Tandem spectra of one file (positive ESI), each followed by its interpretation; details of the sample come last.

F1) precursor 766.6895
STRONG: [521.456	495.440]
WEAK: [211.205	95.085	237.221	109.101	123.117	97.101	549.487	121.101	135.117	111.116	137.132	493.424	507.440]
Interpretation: Level 3: TG 44:1 | C47H88O6 | [M+NH4]+. Eluted at 1609 s.
Peak assignments: 95.085 C7H11+; 97.101 C7H13+; 109.101 C8H13+; 111.116 C8H15+; 121.101 C9H13+; 123.117 C9H15+; 135.117 C10H15+; 137.132 C10H17+; 211.205 C14H27O+; 237.221 C16H29O+; 493.424 C31H57O4+; 495.440 C31H59O4+; 507.440 C32H59O4+; 521.456 C33H61O4+; 549.487 C35H65O4+

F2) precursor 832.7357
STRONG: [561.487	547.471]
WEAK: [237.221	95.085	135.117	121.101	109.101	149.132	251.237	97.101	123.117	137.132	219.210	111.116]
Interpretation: triacylglycerol; TG 49:3; C52H94O6; [M+NH4]+. Only the total of carbons and double bonds is known. Eluted at 1620 s.
Peak assignments: 95.085 C7H11+; 97.101 C7H13+; 109.101 C8H13+; 111.116 C8H15+; 121.101 C9H13+; 123.117 C9H15+; 135.117 C10H15+; 137.132 C10H17+; 149.132 C11H17+; 219.210 C16H27+; 237.221 C16H29O+; 251.237 C17H31O+; 547.471 C35H63O4+; 561.487 C36H65O4+

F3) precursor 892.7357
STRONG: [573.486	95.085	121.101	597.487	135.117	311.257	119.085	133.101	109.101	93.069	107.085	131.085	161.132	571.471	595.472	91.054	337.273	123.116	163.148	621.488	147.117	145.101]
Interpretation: Level 3: TG 54:8 | C57H94O6 | [M+NH4]+. Eluted at 1590 s.
Peak assignments: 91.054 C7H7+; 93.069 C7H9+; 95.085 C7H11+; 107.085 C8H11+; 109.101 C8H13+; 119.085 C9H11+; 121.101 C9H13+; 123.116 C9H15+; 131.085 C10H11+; 133.101 C10H13+; 135.117 C10H15+; 145.101 C11H13+; 147.117 C11H15+; 161.132 C12H17+; 163.148 C12H19+; 311.257 C19H35O3+; 337.273 C21H37O3+; 571.471 C37H63O4+; 573.486 C37H65O4+; 595.472 C39H63O4+; 597.487 C39H65O4+; 621.488 C41H65O4+

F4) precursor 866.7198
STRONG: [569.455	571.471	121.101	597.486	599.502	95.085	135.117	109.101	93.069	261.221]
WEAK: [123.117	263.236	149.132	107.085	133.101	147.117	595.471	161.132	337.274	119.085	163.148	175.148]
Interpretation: [M+NH4]+ of TG 52:7, C55H92O6 (rule-based lipid annotation). Eluted at 1568 s.
Peak assignments: 93.069 C7H9+; 95.085 C7H11+; 107.085 C8H11+; 109.101 C8H13+; 119.085 C9H11+; 121.101 C9H13+; 123.117 C9H15+; 133.101 C10H13+; 135.117 C10H15+; 147.117 C11H15+; 149.132 C11H17+; 161.132 C12H17+; 163.148 C12H19+; 175.148 C13H19+; 261.221 C18H29O+; 263.236 C18H31O+; 337.274 C21H37O3+; 569.455 C37H61O4+; 571.471 C37H63O4+; 595.471 C39H63O4+; 597.486 C39H65O4+; 599.502 C39H67O4+

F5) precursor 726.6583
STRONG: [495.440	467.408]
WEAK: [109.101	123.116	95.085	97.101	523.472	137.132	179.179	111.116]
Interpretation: Level 3: TG 41:0 | C44H84O6 | [M+NH4]+. Eluted at 1569 s.
Peak assignments: 95.085 C7H11+; 97.101 C7H13+; 109.101 C8H13+; 111.116 C8H15+; 123.116 C9H15+; 137.132 C10H17+; 179.179 C13H23+; 467.408 C29H55O4+; 495.440 C31H59O4+; 523.472 C33H63O4+

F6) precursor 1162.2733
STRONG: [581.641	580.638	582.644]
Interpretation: Unassigned. Eluted at 1597 s.

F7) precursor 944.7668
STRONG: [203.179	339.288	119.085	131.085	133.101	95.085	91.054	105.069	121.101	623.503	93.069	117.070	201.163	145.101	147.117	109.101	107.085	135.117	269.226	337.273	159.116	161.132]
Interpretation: C61H102NO6+; most likely C61H98O6 as [M+NH4]+. No structure assigned. Eluted at 1615 s.
Peak assignments: 91.054 C7H7+; 93.069 C7H9+; 95.085 C7H11+; 105.069 C8H9+; 107.085 C8H11+; 109.101 C8H13+; 117.070 C9H9+; 119.085 C9H11+; 121.101 C9H13+; 131.085 C10H11+; 133.101 C10H13+; 135.117 C10H15+; 145.101 C11H13+; 147.117 C11H15+; 159.116 C12H15+; 161.132 C12H17+; 201.163 C15H21+; 203.179 C15H23+; 269.226 C20H29+; 337.273 C21H37O3+; 339.288 C21H39O3+; 623.503 C41H67O4+

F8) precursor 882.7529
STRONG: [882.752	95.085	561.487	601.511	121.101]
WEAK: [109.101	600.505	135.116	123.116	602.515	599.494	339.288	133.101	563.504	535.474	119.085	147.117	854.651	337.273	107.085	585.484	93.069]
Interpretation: Ion formula C56H100NO6+; adduct and structure open. Class: Glycerolipids. Eluted at 1626 s.
Peak assignments: 93.069 C7H9+; 95.085 C7H11+; 107.085 C8H11+; 109.101 C8H13+; 119.085 C9H11+; 121.101 C9H13+; 123.116 C9H15+; 133.101 C10H13+; 135.116 C10H15+; 147.117 C11H15+; 337.273 C21H37O3+; 339.288 C21H39O3+; 535.474 C37H61NO+•; 561.487 C36H65O4+; 563.504 C36H67O4+; 585.484 C38H65O4+; 882.752 C56H100NO6+ precursor

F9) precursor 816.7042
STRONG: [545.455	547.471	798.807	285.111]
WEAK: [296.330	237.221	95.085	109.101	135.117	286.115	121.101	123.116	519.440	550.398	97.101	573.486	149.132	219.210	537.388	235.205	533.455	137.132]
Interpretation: [M+NH4]+ of TG 48:4, C51H90O6 (rule-based lipid annotation). Eluted at 1580 s.
Peak assignments: 95.085 C7H11+; 97.101 C7H13+; 109.101 C8H13+; 121.101 C9H13+; 123.116 C9H15+; 135.117 C10H15+; 137.132 C10H17+; 149.132 C11H17+; 219.210 C16H27+; 235.205 C16H27O+; 237.221 C16H29O+; 285.111 C17H17O4+; 296.330 C20H42N+; 519.440 C33H59O4+; 533.455 C34H61O4+; 545.455 C35H61O4+; 547.471 C35H63O4+; 573.486 C37H65O4+

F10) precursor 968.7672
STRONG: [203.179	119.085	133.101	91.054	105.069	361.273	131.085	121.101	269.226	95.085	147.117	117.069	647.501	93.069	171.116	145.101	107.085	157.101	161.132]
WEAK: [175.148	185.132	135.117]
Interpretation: Lipid: TG 60:12 (C63H98O6, [M+NH4]+). Eluted at 1596 s.
Peak assignments: 91.054 C7H7+; 93.069 C7H9+; 95.085 C7H11+; 105.069 C8H9+; 107.085 C8H11+; 117.069 C9H9+; 119.085 C9H11+; 121.101 C9H13+; 131.085 C10H11+; 133.101 C10H13+; 135.117 C10H15+; 145.101 C11H13+; 147.117 C11H15+; 157.101 C12H13+; 161.132 C12H17+; 171.116 C13H15+; 175.148 C13H19+; 185.132 C14H17+; 203.179 C15H23+; 269.226 C20H29+; 361.273 C23H37O3+; 647.501 C43H67O4+

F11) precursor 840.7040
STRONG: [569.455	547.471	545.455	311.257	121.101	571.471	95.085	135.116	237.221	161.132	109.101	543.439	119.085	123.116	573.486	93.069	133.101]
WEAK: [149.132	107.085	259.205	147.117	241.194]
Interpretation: [M+NH4]+ of TG 50:6, C53H90O6 (rule-based lipid annotation). Eluted at 1564 s.
Peak assignments: 93.069 C7H9+; 95.085 C7H11+; 107.085 C8H11+; 109.101 C8H13+; 119.085 C9H11+; 121.101 C9H13+; 123.116 C9H15+; 133.101 C10H13+; 135.116 C10H15+; 147.117 C11H15+; 149.132 C11H17+; 161.132 C12H17+; 237.221 C16H29O+; 241.194 C18H25+; 259.205 C18H27O+; 311.257 C19H35O3+; 543.439 C35H59O4+; 545.455 C35H61O4+; 547.471 C35H63O4+; 569.455 C37H61O4+; 571.471 C37H63O4+; 573.486 C37H65O4+

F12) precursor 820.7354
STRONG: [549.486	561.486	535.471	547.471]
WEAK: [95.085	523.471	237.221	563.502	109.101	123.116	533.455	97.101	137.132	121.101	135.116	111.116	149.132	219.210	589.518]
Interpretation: triacylglycerol; TG 48:2; C51H94O6; [M+NH4]+. Sum composition; the individual chains are not resolved. Eluted at 1633 s.
Peak assignments: 95.085 C7H11+; 97.101 C7H13+; 109.101 C8H13+; 111.116 C8H15+; 121.101 C9H13+; 123.116 C9H15+; 135.116 C10H15+; 137.132 C10H17+; 149.132 C11H17+; 219.210 C16H27+; 237.221 C16H29O+; 523.471 C33H63O4+; 533.455 C34H61O4+; 535.471 C34H63O4+; 547.471 C35H63O4+; 549.486 C35H65O4+; 561.486 C36H65O4+; 563.502 C36H67O4+; 589.518 C38H69O4+

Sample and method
Source given for the study: soil microbial community
MS platform: LTQ Orbitrap Velos Pro
Treatment: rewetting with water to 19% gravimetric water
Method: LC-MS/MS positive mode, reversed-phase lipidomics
Time: 90 min after wet-up
Material: arid grassland soil
Dataset: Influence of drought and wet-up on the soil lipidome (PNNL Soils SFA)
